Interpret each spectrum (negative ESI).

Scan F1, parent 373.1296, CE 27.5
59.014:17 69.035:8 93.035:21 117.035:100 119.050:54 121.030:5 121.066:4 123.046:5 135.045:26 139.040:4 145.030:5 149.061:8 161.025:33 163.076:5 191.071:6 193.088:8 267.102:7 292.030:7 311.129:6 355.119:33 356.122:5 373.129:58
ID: The ion is C20H21O7-.
Peaks:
59.014 C2H3O2-
69.035 C4H5O-
93.035 C6H5O-
117.035 C8H5O-
119.050 C8H7O-
121.030 C7H5O2-
121.066 C8H9O-
123.046 C7H7O2-
135.045 C8H7O2-
139.040 C7H7O3-
145.030 C9H5O2-
149.061 C9H9O2-
161.025 C9H5O3-
163.076 C10H11O2-
191.071 C11H11O3-
193.088 C11H13O3-
267.102 C17H15O3-
311.129 C19H19O4- loss of CH2O3
355.119 C20H19O6- loss of H2O
373.129 C20H21O7- precursor

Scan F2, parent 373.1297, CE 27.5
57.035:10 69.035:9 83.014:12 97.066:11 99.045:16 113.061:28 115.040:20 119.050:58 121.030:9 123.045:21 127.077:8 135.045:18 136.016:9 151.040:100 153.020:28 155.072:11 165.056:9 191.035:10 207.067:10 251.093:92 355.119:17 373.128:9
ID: The ion is C20H21O7-.
Peaks:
57.035 C3H5O-
69.035 C4H5O-
83.014 C4H3O2-
97.066 C6H9O-
99.045 C5H7O2-
113.061 C6H9O2-
115.040 C5H7O3-
119.050 C8H7O-
121.030 C7H5O2-
123.045 C7H7O2-
127.077 C7H11O2-
135.045 C8H7O2-
151.040 C8H7O3-
153.020 C7H5O4-
155.072 C8H11O3-
165.056 C9H9O3-
191.035 C10H7O4-
207.067 C11H11O4-
251.093 C13H15O5-
355.119 C20H19O6- loss of H2O
373.128 C20H21O7- precursor

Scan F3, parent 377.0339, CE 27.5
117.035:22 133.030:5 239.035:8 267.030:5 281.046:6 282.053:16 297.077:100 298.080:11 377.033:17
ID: Likely formula C17H14O8S ([M-H]-, ion C17H13O8S-).
Peaks:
117.035 C8H5O-
133.030 C8H5O2-
281.046 C16H9O5- loss of CH4O3S
282.053 C16H10O5-•
297.077 C17H13O5- loss of SO3
377.033 C17H13O8S- precursor

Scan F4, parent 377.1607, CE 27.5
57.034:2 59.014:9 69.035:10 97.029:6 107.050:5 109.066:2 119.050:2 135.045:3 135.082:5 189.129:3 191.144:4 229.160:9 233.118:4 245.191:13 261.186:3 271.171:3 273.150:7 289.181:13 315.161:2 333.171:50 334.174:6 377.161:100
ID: The ion is C20H25O7-.
Peaks:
57.034 C3H5O-
59.014 C2H3O2-
69.035 C4H5O-
97.029 C5H5O2-
107.050 C7H7O-
109.066 C7H9O-
119.050 C8H7O-
135.045 C8H7O2-
135.082 C9H11O-
189.129 C13H17O-
191.144 C13H19O-
229.160 C16H21O-
233.118 C14H17O3-
245.191 C17H25O-
261.186 C17H25O2-
271.171 C18H23O2-
273.150 C17H21O3-
289.181 C18H25O3- loss of C2O4
315.161 C19H23O4- loss of CH2O3
333.171 C19H25O5- loss of CO2
377.161 C20H25O7- precursor

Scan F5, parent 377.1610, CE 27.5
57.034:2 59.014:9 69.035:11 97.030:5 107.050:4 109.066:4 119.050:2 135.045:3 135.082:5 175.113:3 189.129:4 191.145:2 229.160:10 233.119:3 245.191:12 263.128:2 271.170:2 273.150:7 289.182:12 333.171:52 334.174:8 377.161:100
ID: The ion is C20H25O7-.
Peaks:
57.034 C3H5O-
59.014 C2H3O2-
69.035 C4H5O-
97.030 C5H5O2-
107.050 C7H7O-
109.066 C7H9O-
135.045 C8H7O2-
135.082 C9H11O-
175.113 C12H15O-
189.129 C13H17O-
229.160 C16H21O-
233.119 C14H17O3-
245.191 C17H25O-
271.170 C18H23O2-
273.150 C17H21O3-
289.182 C18H25O3- loss of C2O4
333.171 C19H25O5- loss of CO2
377.161 C20H25O7- precursor

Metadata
Source given for the study: Scutellaria barbata
Mass spectrometer: Q Exactive
Data set: Reference metabolome of Scutellaria barbata, several tissues, redundant spectra removed
